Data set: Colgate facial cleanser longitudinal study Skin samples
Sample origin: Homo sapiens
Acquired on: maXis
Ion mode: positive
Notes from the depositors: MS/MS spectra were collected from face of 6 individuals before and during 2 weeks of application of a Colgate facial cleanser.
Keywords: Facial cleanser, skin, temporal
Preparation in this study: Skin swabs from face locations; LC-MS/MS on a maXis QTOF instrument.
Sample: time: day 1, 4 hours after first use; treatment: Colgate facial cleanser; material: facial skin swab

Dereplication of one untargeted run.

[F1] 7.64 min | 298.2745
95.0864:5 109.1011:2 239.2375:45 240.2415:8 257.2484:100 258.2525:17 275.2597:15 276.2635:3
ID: Ion formula C18H36NO2+; adduct and structure open.
Fragment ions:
  95.0864 C7H11+
  239.2375 C16H31O+
  257.2484 C16H33O2+

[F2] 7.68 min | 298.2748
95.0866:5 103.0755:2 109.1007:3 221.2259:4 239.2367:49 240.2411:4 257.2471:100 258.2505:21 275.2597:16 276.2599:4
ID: Ion formula C18H36NO2+; adduct and structure open.
Fragment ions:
  95.0866 C7H11+
  221.2259 C16H29+
  239.2367 C16H31O+
  257.2471 C16H33O2+

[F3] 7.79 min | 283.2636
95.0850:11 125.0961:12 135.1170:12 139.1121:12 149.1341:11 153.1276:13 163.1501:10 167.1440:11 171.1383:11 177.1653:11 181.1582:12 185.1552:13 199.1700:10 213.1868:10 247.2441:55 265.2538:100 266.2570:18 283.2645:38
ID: Ion formula C18H35O2+; adduct and structure open.
Fragment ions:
  95.0850 C7H11+
  125.0961 C8H13O+
  135.1170 C10H15+
  139.1121 C9H15O+
  153.1276 C10H17O+
  167.1440 C11H19O+
  171.1383 C10H19O2+
  181.1582 C12H21O+
  199.1700 C12H23O2+
  265.2538 C18H33O+
  283.2645 precursor

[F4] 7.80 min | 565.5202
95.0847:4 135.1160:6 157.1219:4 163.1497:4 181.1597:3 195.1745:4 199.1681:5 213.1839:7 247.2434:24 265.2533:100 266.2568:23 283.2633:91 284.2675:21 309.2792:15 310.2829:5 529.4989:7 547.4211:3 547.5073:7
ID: Ion formula C36H69O4+; adduct and structure open. Likely class: Fatty Acyls.
Fragment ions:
  135.1160 C10H15+
  199.1681 C12H23O2+
  213.1839 C13H25O2+
  247.2434 C18H31+
  265.2533 C18H33O+
  283.2633 C18H35O2+
  309.2792 C20H37O2+
  529.4989 C36H65O2+
  547.5073 C36H67O3+

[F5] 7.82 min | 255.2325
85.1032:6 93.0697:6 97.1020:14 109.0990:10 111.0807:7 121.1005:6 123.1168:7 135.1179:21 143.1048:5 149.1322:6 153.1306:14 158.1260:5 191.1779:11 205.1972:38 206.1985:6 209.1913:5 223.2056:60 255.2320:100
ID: Ion formula C16H31O2+; adduct and structure open.
Fragment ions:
  93.0697 C7H9+
  97.1020 C7H13+
  111.0807 C7H11O+
  121.1005 C9H13+
  123.1168 C9H15+
  135.1179 C10H15+
  191.1779 C14H23+
  209.1913 C14H25O+
  223.2056 C15H27O+
  255.2320 precursor

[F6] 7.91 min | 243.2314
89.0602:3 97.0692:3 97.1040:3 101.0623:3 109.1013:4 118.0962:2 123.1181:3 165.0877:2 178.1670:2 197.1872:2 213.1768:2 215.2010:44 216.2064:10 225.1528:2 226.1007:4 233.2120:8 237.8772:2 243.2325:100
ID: Ion C15H31O2+, likely [M+H]+ of C15H30O2; structure open. Likely class: Fatty Acyls.
Fragment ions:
  109.1013 C8H13+
  215.2010 C13H27O2+
  243.2325 precursor
Chance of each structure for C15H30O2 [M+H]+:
  0.36 Ethyl tridecanoate, CCCCCCCCCCCCC(=O)OCC
  0.64 something else

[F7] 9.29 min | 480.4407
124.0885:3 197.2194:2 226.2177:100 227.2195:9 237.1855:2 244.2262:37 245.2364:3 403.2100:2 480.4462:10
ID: Ion formula C30H58NO3+; adduct and structure open.
Fragment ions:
  226.2177 C14H28NO+
  244.2262 C14H30NO2+
